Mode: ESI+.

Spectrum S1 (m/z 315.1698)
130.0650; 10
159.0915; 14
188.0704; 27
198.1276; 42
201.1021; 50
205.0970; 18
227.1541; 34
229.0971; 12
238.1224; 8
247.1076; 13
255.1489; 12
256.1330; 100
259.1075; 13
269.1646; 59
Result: Likely formula C18H22N2O3 ([M+H]+, ion C18H23N2O3+). tR 5.6 min.
Possible structures for C18H22N2O3 [M+H]+ (probability): Ac-r-N-DMAT, C=CC(C)(C)n1cc(CC(NC(C)=O)C(=O)O)c2ccccc21: 27% | other: 73%
Peak assignments: 130.0650: C9H8N+ | 159.0915: C10H11N2+ | 188.0704: C11H10NO2+ | 198.1276: C14H16N+ | 201.1021: C12H13N2O+ | 205.0970: C11H13N2O2+ | 227.1541: C15H19N2+ (C3H4O3 lost) | 229.0971: C13H13N2O2+ (C5H10O lost) | 238.1224: C16H16NO+ (C2H7NO2 lost) | 247.1076: C13H15N2O3+ (C5H8 lost) | 255.1489: C16H19N2O+ (C2H4O2 lost) | 256.1330: C16H18NO2+ (C2H5NO lost) | 259.1075: C14H15N2O3+ (C4H8 lost) | 269.1646: C17H21N2O+ (CH2O2 lost)

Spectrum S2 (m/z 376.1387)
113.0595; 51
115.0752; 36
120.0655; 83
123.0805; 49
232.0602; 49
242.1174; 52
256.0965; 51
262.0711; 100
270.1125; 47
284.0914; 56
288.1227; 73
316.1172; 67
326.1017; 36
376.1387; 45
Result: The ion is C19H22NO7+. tR 4.9 min.
Peak assignments: 113.0595: C6H9O2+ | 115.0752: C6H11O2+ | 120.0655: C4H10NO3+ | 123.0805: C8H11O+ | 232.0602: C12H10NO4+ | 242.1174: C15H16NO2+ | 256.0965: C15H14NO3+ | 262.0711: C13H12NO5+ | 270.1125: C16H16NO3+ | 284.0914: C16H14NO4+ (C3H8O3 lost) | 288.1227: C16H18NO4+ (C3H4O3 lost) | 316.1172: C17H18NO5+ (C2H4O2 lost) | 326.1017: C18H16NO5+ (CH6O2 lost) | 376.1387: C19H22NO7+ (precursor)

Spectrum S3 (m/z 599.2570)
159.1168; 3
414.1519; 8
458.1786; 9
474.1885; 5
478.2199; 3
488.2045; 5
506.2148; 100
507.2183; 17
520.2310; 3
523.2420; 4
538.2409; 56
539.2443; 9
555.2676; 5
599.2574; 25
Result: Likely formula C29H40N2O10 ([M+Na]+, ion C29H40N2NaO10+). tR 4.9 min.
Possible structures for C29H40N2O10 [M+Na]+ (probability): Geldanamycin B, COC1=C2CC(C)CC(OC)C(O)C(C)C=C(C)C(OC(N)=O)C(OC)C=CC=C(C)C(=O)NC(=C2O)C(=O)C1=O: 8% | COC1=C2CC(C)CC(OC)C(O)C(C)(O)C=C(C)C(OC(N)=O)C(OC)C=CC=C(C)C(=O)NC(=CC1=O)C2=O: 7% | other: 85%
Peak assignments: 414.1519: C20H25NNaO7+ | 458.1786: C22H29NNaO8+ | 506.2148: C27H33NNaO7+ (C2H7NO3 lost) | 538.2409: C28H37NNaO8+ (CH3NO2 lost) | 555.2676: C28H40N2NaO8+ (CO2 lost) | 599.2574: C29H40N2NaO10+ (precursor)

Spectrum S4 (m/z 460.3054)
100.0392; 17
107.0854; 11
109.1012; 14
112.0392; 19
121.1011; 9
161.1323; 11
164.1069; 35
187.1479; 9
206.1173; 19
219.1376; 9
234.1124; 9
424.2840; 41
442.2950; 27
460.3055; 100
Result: The ion is C27H42NO5+. tR 5.5 min.
Peak assignments: 100.0392: C4H6NO2+ | 107.0854: C8H11+ | 109.1012: C8H13+ | 112.0392: C5H6NO2+ | 121.1011: C9H13+ | 161.1323: C12H17+ | 164.1069: C10H14NO+ | 187.1479: C14H19+ | 206.1173: C12H16NO2+ | 219.1376: C14H19O2+ | 234.1124: C13H16NO3+ | 424.2840: C27H38NO3+ (2 H2O lost) | 442.2950: C27H40NO4+ (H2O lost) | 460.3055: C27H42NO5+ (precursor)

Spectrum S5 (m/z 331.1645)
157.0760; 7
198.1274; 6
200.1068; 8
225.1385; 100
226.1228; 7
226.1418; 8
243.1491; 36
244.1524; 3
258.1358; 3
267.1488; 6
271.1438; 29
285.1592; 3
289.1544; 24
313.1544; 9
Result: Likely formula C18H22N2O4 ([M+H]+, ion C18H23N2O4+). tR 4.6 min.
Peak assignments: 157.0760: C10H9N2+ | 198.1274: C14H16N+ | 200.1068: C13H14NO+ | 225.1385: C15H17N2+ | 226.1228: C15H16NO+ | 243.1491: C15H19N2O+ (C3H4O3 lost) | 267.1488: C17H19N2O+ (CH2O2 + H2O lost) | 271.1438: C16H19N2O2+ (C2H4O2 lost) | 289.1544: C16H21N2O3+ (C2H2O lost) | 313.1544: C18H21N2O3+ (H2O lost)

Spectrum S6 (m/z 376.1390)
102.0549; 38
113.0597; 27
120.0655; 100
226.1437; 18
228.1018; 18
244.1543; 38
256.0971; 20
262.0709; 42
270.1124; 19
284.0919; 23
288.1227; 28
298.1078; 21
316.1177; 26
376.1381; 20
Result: The ion is C19H22NO7+. tR 5.0 min.
Peak assignments: 102.0549: C4H8NO2+ | 113.0597: C6H9O2+ | 120.0655: C4H10NO3+ | 228.1018: C14H14NO2+ | 256.0971: C15H14NO3+ | 262.0709: C13H12NO5+ | 270.1124: C16H16NO3+ | 284.0919: C16H14NO4+ (C3H8O3 lost) | 288.1227: C16H18NO4+ (C3H4O3 lost) | 298.1078: C17H16NO4+ (C2H6O3 lost) | 316.1177: C17H18NO5+ (C2H4O2 lost) | 376.1381: C19H22NO7+ (precursor)

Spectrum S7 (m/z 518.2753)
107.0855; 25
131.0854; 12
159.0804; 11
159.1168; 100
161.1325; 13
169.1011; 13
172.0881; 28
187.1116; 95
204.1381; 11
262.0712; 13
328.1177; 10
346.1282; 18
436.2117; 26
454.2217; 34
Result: Likely formula C28H39NO8 ([M+H]+, ion C28H40NO8+). tR 4.0 min.
Peak assignments: 107.0855: C8H11+ | 131.0854: C10H11+ | 159.0804: C11H11O+ | 159.1168: C12H15+ | 161.1325: C12H17+ | 169.1011: C13H13+ | 172.0881: C12H12O+• | 187.1116: C13H15O+ | 204.1381: C13H18NO+ | 262.0712: C13H12NO5+ | 328.1177: C18H18NO5+ | 346.1282: C18H20NO6+ | 436.2117: C26H30NO5+ (C2H10O3 lost) | 454.2217: C26H32NO6+ (C2H8O2 lost)

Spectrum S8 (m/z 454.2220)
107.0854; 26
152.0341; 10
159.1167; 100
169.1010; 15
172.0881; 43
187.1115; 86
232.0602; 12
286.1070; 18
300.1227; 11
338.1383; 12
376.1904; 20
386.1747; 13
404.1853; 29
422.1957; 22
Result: The ion is C26H32NO6+. tR 5.7 min.
Peak assignments: 107.0854: C8H11+ | 152.0341: C7H6NO3+ | 159.1167: C12H15+ | 169.1010: C13H13+ | 172.0881: C12H12O+• | 187.1115: C13H15O+ | 232.0602: C12H10NO4+ | 286.1070: C16H16NO4+ | 300.1227: C17H18NO4+ | 338.1383: C20H20NO4+ | 376.1904: C24H26NO3+ (C2H6O3 lost) | 386.1747: C25H24NO3+ (CH8O3 lost) | 404.1853: C25H26NO4+ (CH6O2 lost) | 422.1957: C25H28NO5+ (CH4O lost)

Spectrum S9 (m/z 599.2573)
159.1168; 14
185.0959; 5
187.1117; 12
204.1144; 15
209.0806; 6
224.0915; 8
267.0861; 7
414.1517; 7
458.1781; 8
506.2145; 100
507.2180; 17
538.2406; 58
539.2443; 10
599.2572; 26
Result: Likely formula C29H40N2O10 ([M+Na]+, ion C29H40N2NaO10+). tR 4.7 min.
Possible structures for C29H40N2O10 [M+Na]+ (probability): Geldanamycin B, COC1=C2CC(C)CC(OC)C(O)C(C)C=C(C)C(OC(N)=O)C(OC)C=CC=C(C)C(=O)NC(=C2O)C(=O)C1=O: 8% | COC1=C2CC(C)CC(OC)C(O)C(C)(O)C=C(C)C(OC(N)=O)C(OC)C=CC=C(C)C(=O)NC(=CC1=O)C2=O: 7% | other: 85%
Peak assignments: 159.1168: C12H15+ | 185.0959: C13H13O+ | 187.1117: C13H15O+ | 204.1144: C13H16O2+• | 209.0806: C11H13O4+ | 224.0915: C11H14NO4+ | 267.0861: C13H15O6+ | 414.1517: C20H25NNaO7+ | 458.1781: C22H29NNaO8+ | 506.2145: C27H33NNaO7+ (C2H7NO3 lost) | 538.2406: C28H37NNaO8+ (CH3NO2 lost) | 599.2572: C29H40N2NaO10+ (precursor)

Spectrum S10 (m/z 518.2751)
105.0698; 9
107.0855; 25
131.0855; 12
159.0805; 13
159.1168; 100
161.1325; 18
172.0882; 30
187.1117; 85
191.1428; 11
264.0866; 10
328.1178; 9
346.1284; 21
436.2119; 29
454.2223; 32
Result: Likely formula C28H39NO8 ([M+H]+, ion C28H40NO8+). tR 3.9 min.
Peak assignments: 105.0698: C8H9+ | 107.0855: C8H11+ | 131.0855: C10H11+ | 159.0805: C11H11O+ | 159.1168: C12H15+ | 161.1325: C12H17+ | 172.0882: C12H12O+• | 187.1117: C13H15O+ | 191.1428: C13H19O+ | 264.0866: C13H14NO5+ | 328.1178: C18H18NO5+ | 346.1284: C18H20NO6+ | 436.2119: C26H30NO5+ (C2H10O3 lost) | 454.2223: C26H32NO6+ (C2H8O2 lost)

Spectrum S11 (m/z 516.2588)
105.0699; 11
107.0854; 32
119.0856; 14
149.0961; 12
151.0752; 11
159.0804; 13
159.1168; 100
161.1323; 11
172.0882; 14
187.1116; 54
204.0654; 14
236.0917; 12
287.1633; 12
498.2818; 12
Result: The ion is C28H38NO8+. tR 4.7 min.
Peak assignments: 105.0699: C8H9+ | 107.0854: C8H11+ | 119.0856: C9H11+ | 149.0961: C10H13O+ | 151.0752: C9H11O2+ | 159.0804: C11H11O+ | 159.1168: C12H15+ | 161.1323: C12H17+ | 172.0882: C12H12O+• | 187.1116: C13H15O+ | 204.0654: C11H10NO3+ | 236.0917: C12H14NO4+ | 287.1633: C18H23O3+

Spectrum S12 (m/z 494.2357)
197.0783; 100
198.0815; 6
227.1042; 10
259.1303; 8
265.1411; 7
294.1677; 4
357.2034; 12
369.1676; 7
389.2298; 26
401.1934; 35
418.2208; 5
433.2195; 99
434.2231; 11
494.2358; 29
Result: Not annotated. tR 3.8 min.

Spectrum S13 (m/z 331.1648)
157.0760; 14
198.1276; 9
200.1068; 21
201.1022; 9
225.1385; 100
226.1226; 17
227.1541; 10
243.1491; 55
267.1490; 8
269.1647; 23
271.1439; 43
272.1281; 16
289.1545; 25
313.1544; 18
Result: Likely formula C18H22N2O4 ([M+H]+, ion C18H23N2O4+). tR 4.0 min.
Peak assignments: 157.0760: C10H9N2+ | 198.1276: C14H16N+ | 200.1068: C13H14NO+ | 201.1022: C12H13N2O+ | 225.1385: C15H17N2+ | 226.1226: C15H16NO+ | 227.1541: C15H19N2+ | 243.1491: C15H19N2O+ (C3H4O3 lost) | 267.1490: C17H19N2O+ (CH2O2 + H2O lost) | 269.1647: C17H21N2O+ (CH2O3 lost) | 271.1439: C16H19N2O2+ (C2H4O2 lost) | 272.1281: C16H18NO3+ (C2H5NO lost) | 289.1545: C16H21N2O3+ (C2H2O lost) | 313.1544: C18H21N2O3+ (H2O lost)

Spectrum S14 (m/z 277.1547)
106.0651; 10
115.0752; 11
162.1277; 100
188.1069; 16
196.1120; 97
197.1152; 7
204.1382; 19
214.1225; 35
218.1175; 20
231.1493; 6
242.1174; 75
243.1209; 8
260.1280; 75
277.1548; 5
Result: Likely formula C15H20N2O3 ([M+H]+, ion C15H21N2O3+). tR 3.9 min.
Peak assignments: 106.0651: C7H8N+ | 115.0752: C6H11O2+ | 162.1277: C11H16N+ | 188.1069: C12H14NO+ (C3H7NO2 lost) | 196.1120: C14H14N+ (CH7NO3 lost) | 204.1382: C13H18NO+ (C2H3NO2 lost) | 214.1225: C14H16NO+ (CH5NO2 lost) | 218.1175: C13H16NO2+ (C2H5NO lost) | 231.1493: C14H19N2O+ (CH2O2 lost) | 242.1174: C15H16NO2+ (H2O + NH3 lost) | 260.1280: C15H18NO3+ (NH3 lost) | 277.1548: C15H21N2O3+ (precursor)

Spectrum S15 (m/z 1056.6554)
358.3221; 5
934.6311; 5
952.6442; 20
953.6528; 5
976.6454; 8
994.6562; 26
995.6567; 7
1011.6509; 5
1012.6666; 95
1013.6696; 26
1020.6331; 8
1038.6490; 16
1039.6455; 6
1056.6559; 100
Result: Likely formula C54H93N3O17 ([M+H]+, ion C54H94N3O17+). Class: Macrolides and analogues. tR 5.5 min.
Possible structures for C54H93N3O17 [M+H]+ (probability): TMC 34, CNC(=N)NCCCC=CCCC=C(C)CC(C)C1OC(=O)C=CC(C)C(O)CC(O)C(C)C(O)CCC(C)C(O)CC2(O)OC(CC(OC(=O)CC(=O)O)CC(O)CC(O)C(C)C(O)C=CC1C)CC(O)C2O: 52% | other: 48%
Peak assignments: 358.3221: C23H40N3+ | 952.6442: C51H90N3O13+ | 976.6454: C53H90N3O13+ (CH4O4 lost) | 994.6562: C53H92N3O14+ (CH2O3 lost) | 1012.6666: C53H94N3O15+ (CO2 lost) | 1020.6331: C54H90N3O15+ (2 H2O lost) | 1038.6490: C54H92N3O16+ (H2O lost) | 1056.6559: C54H94N3O17+ (precursor)

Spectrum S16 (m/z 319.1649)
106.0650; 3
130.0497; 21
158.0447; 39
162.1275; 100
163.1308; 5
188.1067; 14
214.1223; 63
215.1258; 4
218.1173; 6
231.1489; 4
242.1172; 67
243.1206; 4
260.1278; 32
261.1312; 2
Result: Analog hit: a known compound | CC(=O)NC(CC(=O)c1ccccc1N)C(=O)O | [M+H]+ | delta +68.0626 | +C5H8. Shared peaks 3, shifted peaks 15. Likely C17H22N2O4, observed as [M+H]+. The scaffold is a hypothesis. tR 5.2 min.
Peak assignments: 130.0497: C5H8NO3+ | 158.0447: C6H8NO4+ | 162.1275: C11H16N+ | 188.1067: C12H14NO+ | 214.1223: C14H16NO+ | 218.1173: C13H16NO2+ | 231.1489: C14H19N2O+ (C3H4O3 lost) | 242.1172: C15H16NO2+ (C2H7NO2 lost) | 260.1278: C15H18NO3+ (C2H5NO lost)

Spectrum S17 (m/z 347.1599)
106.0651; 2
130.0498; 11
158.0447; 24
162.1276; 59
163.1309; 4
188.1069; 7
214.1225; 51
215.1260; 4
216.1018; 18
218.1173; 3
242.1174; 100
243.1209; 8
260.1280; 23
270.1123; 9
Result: Likely formula C18H22N2O5 ([M+H]+, ion C18H23N2O5+). tR 5.0 min.
Peak assignments: 130.0498: C5H8NO3+ | 158.0447: C6H8NO4+ | 162.1276: C11H16N+ | 188.1069: C12H14NO+ | 214.1225: C14H16NO+ | 216.1018: C13H14NO2+ | 242.1174: C15H16NO2+ | 260.1280: C15H18NO3+ (C3H5NO2 lost) | 270.1123: C16H16NO3+ (C2H7NO2 lost)

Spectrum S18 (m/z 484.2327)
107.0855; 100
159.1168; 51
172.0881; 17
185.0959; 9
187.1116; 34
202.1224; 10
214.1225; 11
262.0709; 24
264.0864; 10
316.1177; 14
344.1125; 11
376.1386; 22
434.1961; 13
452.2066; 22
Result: The ion is C27H34NO7+. tR 5.0 min.
Peak assignments: 107.0855: C8H11+ | 159.1168: C12H15+ | 172.0881: C12H12O+• | 185.0959: C13H13O+ | 187.1116: C13H15O+ | 202.1224: C13H16NO+ | 214.1225: C14H16NO+ | 262.0709: C13H12NO5+ | 264.0864: C13H14NO5+ | 316.1177: C17H18NO5+ | 344.1125: C18H18NO6+ | 376.1386: C19H22NO7+ | 434.1961: C26H28NO5+ (CH6O2 lost) | 452.2066: C26H30NO6+ (CH4O lost)

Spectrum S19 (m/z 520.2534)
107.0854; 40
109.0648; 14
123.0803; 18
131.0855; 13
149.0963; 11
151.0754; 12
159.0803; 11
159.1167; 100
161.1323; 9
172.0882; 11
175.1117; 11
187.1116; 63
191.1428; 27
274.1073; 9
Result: The ion is C27H38NO9+. tR 4.0 min.
Peak assignments: 107.0854: C8H11+ | 109.0648: C7H9O+ | 123.0803: C8H11O+ | 131.0855: C10H11+ | 149.0963: C10H13O+ | 151.0754: C9H11O2+ | 159.0803: C11H11O+ | 159.1167: C12H15+ | 161.1323: C12H17+ | 172.0882: C12H12O+• | 175.1117: C12H15O+ | 187.1116: C13H15O+ | 191.1428: C13H19O+ | 274.1073: C15H16NO4+

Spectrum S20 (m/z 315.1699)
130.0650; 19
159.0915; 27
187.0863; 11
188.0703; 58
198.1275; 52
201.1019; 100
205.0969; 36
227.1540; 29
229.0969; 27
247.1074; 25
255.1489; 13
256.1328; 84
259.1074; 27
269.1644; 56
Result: The ion is C18H23N2O3+. tR 5.4 min.
Peak assignments: 130.0650: C9H8N+ | 159.0915: C10H11N2+ | 187.0863: C11H11N2O+ | 188.0703: C11H10NO2+ | 198.1275: C14H16N+ | 201.1019: C12H13N2O+ | 205.0969: C11H13N2O2+ | 227.1540: C15H19N2+ (C3H4O3 lost) | 229.0969: C13H13N2O2+ (C5H10O lost) | 247.1074: C13H15N2O3+ (C5H8 lost) | 255.1489: C16H19N2O+ (C2H4O2 lost) | 256.1328: C16H18NO2+ (C2H5NO lost) | 259.1074: C14H15N2O3+ (C4H8 lost) | 269.1644: C17H21N2O+ (CH2O2 lost)

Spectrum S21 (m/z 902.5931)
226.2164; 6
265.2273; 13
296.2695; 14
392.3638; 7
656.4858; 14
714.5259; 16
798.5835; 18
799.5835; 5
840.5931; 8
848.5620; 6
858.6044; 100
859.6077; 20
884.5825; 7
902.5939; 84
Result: Not annotated. tR 5.5 min.

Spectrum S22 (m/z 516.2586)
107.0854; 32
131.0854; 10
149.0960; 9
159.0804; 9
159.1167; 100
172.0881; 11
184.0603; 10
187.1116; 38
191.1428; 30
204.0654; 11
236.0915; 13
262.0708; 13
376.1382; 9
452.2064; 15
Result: The ion is C28H38NO8+. tR 4.9 min.
Peak assignments: 107.0854: C8H11+ | 131.0854: C10H11+ | 149.0960: C10H13O+ | 159.0804: C11H11O+ | 159.1167: C12H15+ | 172.0881: C12H12O+• | 184.0603: C8H10NO4+ | 187.1116: C13H15O+ | 191.1428: C13H19O+ | 204.0654: C11H10NO3+ | 236.0915: C12H14NO4+ | 262.0708: C13H12NO5+ | 376.1382: C19H22NO7+ | 452.2064: C26H30NO6+ (C2H8O2 lost)

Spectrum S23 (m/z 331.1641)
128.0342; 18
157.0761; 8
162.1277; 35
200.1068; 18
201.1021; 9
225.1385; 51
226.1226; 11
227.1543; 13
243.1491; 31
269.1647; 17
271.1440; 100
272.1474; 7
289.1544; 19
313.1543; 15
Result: Likely formula C18H22N2O4 ([M+H]+, ion C18H23N2O4+). tR 4.8 min.
Peak assignments: 128.0342: C5H6NO3+ | 157.0761: C10H9N2+ | 162.1277: C11H16N+ | 200.1068: C13H14NO+ | 201.1021: C12H13N2O+ | 225.1385: C15H17N2+ | 226.1226: C15H16NO+ | 227.1543: C15H19N2+ | 243.1491: C15H19N2O+ (C3H4O3 lost) | 269.1647: C17H21N2O+ (CH2O3 lost) | 271.1440: C16H19N2O2+ (C2H4O2 lost) | 289.1544: C16H21N2O3+ (C2H2O lost) | 313.1543: C18H21N2O3+ (H2O lost)

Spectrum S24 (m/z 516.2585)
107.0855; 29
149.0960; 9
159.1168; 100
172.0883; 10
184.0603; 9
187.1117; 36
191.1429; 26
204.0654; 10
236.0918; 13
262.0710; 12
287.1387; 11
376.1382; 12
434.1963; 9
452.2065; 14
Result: The ion is C28H38NO8+. tR 4.9 min.
Peak assignments: 107.0855: C8H11+ | 149.0960: C10H13O+ | 159.1168: C12H15+ | 184.0603: C8H10NO4+ | 187.1117: C13H15O+ | 191.1429: C13H19O+ | 204.0654: C11H10NO3+ | 236.0918: C12H14NO4+ | 262.0710: C13H12NO5+ | 376.1382: C19H22NO7+ | 434.1963: C26H28NO5+ (C2H10O3 lost) | 452.2065: C26H30NO6+ (C2H8O2 lost)

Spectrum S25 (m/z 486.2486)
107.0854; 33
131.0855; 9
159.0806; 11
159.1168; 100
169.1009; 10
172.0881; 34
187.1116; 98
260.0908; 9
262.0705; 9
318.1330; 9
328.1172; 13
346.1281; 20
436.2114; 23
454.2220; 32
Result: Likely formula C27H35NO7 ([M+H]+, ion C27H36NO7+). tR 4.0 min.
Peak assignments: 107.0854: C8H11+ | 131.0855: C10H11+ | 159.0806: C11H11O+ | 159.1168: C12H15+ | 169.1009: C13H13+ | 172.0881: C12H12O+• | 187.1116: C13H15O+ | 260.0908: C14H14NO4+ | 262.0705: C13H12NO5+ | 318.1330: C17H20NO5+ | 328.1172: C18H18NO5+ | 346.1281: C18H20NO6+ | 436.2114: C26H30NO5+ (CH6O2 lost) | 454.2220: C26H32NO6+ (CH4O lost)

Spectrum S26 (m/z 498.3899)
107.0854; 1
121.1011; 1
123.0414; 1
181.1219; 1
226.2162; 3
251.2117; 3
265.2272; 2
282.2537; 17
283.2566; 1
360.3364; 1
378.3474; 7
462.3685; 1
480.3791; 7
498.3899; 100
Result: Tentative composition C27H52N3O5+. tR 5.5 min.
Peak assignments: 107.0854: C8H11+ | 121.1011: C9H13+ | 181.1219: C11H17O2+ | 226.2162: C14H28NO+ | 251.2117: C15H27N2O+ | 265.2272: C16H29N2O+ | 282.2537: C16H32N3O+ | 360.3364: C23H42N3+ | 378.3474: C23H44N3O+ | 462.3685: C27H48N3O3+ (2 H2O lost) | 480.3791: C27H50N3O4+ (H2O lost) | 498.3899: C27H52N3O5+ (precursor)

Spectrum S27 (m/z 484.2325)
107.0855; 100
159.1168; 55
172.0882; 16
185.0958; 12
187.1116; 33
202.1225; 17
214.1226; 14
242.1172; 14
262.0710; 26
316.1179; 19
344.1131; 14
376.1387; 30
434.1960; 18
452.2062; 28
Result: The ion is C27H34NO7+. tR 5.1 min.
Peak assignments: 107.0855: C8H11+ | 159.1168: C12H15+ | 172.0882: C12H12O+• | 185.0958: C13H13O+ | 187.1116: C13H15O+ | 202.1225: C13H16NO+ | 214.1226: C14H16NO+ | 242.1172: C15H16NO2+ | 262.0710: C13H12NO5+ | 316.1179: C17H18NO5+ | 344.1131: C18H18NO6+ | 376.1387: C19H22NO7+ | 434.1960: C26H28NO5+ (CH6O2 lost) | 452.2062: C26H30NO6+ (CH4O lost)

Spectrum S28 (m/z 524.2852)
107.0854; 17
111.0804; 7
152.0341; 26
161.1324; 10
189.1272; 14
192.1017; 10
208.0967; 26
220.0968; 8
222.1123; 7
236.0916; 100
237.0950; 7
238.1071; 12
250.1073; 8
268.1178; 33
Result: The ion is C27H42NO9+. Another ion of the same compound would help confirm this. tR 4.4 min.
Peak assignments: 107.0854: C8H11+ | 111.0804: C7H11O+ | 152.0341: C7H6NO3+ | 161.1324: C12H17+ | 189.1272: C13H17O+ | 192.1017: C11H14NO2+ | 208.0967: C11H14NO3+ | 220.0968: C12H14NO3+ | 222.1123: C12H16NO3+ | 236.0916: C12H14NO4+ | 238.1071: C12H16NO4+ | 250.1073: C13H16NO4+ | 268.1178: C13H18NO5+

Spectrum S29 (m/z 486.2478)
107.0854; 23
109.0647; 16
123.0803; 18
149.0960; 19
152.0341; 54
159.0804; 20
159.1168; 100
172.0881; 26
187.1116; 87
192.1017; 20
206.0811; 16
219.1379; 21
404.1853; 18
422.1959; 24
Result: The ion is C27H36NO7+. tR 5.7 min.
Peak assignments: 107.0854: C8H11+ | 109.0647: C7H9O+ | 123.0803: C8H11O+ | 149.0960: C10H13O+ | 152.0341: C7H6NO3+ | 159.0804: C11H11O+ | 159.1168: C12H15+ | 172.0881: C12H12O+• | 187.1116: C13H15O+ | 192.1017: C11H14NO2+ | 206.0811: C11H12NO3+ | 219.1379: C14H19O2+ | 404.1853: C25H26NO4+ (C2H10O3 lost) | 422.1959: C25H28NO5+ (C2H8O2 lost)

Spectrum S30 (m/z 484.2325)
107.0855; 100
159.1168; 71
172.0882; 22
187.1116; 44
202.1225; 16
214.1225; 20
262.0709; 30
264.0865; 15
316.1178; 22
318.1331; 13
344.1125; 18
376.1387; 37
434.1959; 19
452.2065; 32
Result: The ion is C27H34NO7+. tR 4.9 min.
Peak assignments: 107.0855: C8H11+ | 159.1168: C12H15+ | 172.0882: C12H12O+• | 187.1116: C13H15O+ | 202.1225: C13H16NO+ | 214.1225: C14H16NO+ | 262.0709: C13H12NO5+ | 264.0865: C13H14NO5+ | 316.1178: C17H18NO5+ | 318.1331: C17H20NO5+ | 344.1125: C18H18NO6+ | 376.1387: C19H22NO7+ | 434.1959: C26H28NO5+ (CH6O2 lost) | 452.2065: C26H30NO6+ (CH4O lost)

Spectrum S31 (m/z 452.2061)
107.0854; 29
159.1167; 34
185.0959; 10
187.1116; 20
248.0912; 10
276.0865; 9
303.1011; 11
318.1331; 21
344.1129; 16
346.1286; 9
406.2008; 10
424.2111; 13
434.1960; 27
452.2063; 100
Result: The ion is C26H30NO6+. tR 4.9 min.
Peak assignments: 107.0854: C8H11+ | 159.1167: C12H15+ | 185.0959: C13H13O+ | 187.1116: C13H15O+ | 248.0912: C13H14NO4+ | 276.0865: C14H14NO5+ | 303.1011: C20H15O3+ | 318.1331: C17H20NO5+ | 344.1129: C18H18NO6+ | 346.1286: C18H20NO6+ | 406.2008: C25H28NO4+ (CH2O2 lost) | 424.2111: C25H30NO5+ (CO lost) | 434.1960: C26H28NO5+ (H2O lost) | 452.2063: C26H30NO6+ (precursor)

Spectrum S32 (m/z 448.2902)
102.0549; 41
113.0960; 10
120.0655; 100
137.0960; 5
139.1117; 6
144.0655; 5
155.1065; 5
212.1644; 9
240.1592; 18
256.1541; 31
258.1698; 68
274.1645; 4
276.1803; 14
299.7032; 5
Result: Likely formula C22H41NO8 ([M+H]+, ion C22H42NO8+). Class: Carboxylic acids and derivatives. tR 5.0 min.
Peak assignments: 102.0549: C4H8NO2+ | 113.0960: C7H13O+ | 120.0655: C4H10NO3+ | 137.0960: C9H13O+ | 139.1117: C9H15O+ | 144.0655: C6H10NO3+ | 155.1065: C9H15O2+ | 212.1644: C12H22NO2+ | 240.1592: C13H22NO3+ | 256.1541: C13H22NO4+ | 258.1698: C13H24NO4+ | 274.1645: C13H24NO5+ | 276.1803: C13H26NO5+

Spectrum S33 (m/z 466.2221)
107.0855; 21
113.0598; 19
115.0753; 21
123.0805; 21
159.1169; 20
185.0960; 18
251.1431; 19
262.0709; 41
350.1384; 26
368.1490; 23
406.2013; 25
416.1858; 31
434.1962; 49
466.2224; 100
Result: The ion is C27H32NO6+. tR 4.7 min.
Peak assignments: 107.0855: C8H11+ | 113.0598: C6H9O2+ | 115.0753: C6H11O2+ | 123.0805: C8H11O+ | 159.1169: C12H15+ | 185.0960: C13H13O+ | 251.1431: C18H19O+ | 262.0709: C13H12NO5+ | 350.1384: C21H20NO4+ | 368.1490: C21H22NO5+ (C6H10O lost) | 406.2013: C25H28NO4+ (C2H4O2 lost) | 416.1858: C26H26NO4+ (CH6O2 lost) | 434.1962: C26H28NO5+ (CH4O lost) | 466.2224: C27H32NO6+ (precursor)

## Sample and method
Organism: Streptomyces sp.
MS platform: Q Exactive
Method: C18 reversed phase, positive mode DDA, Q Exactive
Material: culture extract
Extract: methanol
Medium: ISP-2 agar
Time: 14 days
Title: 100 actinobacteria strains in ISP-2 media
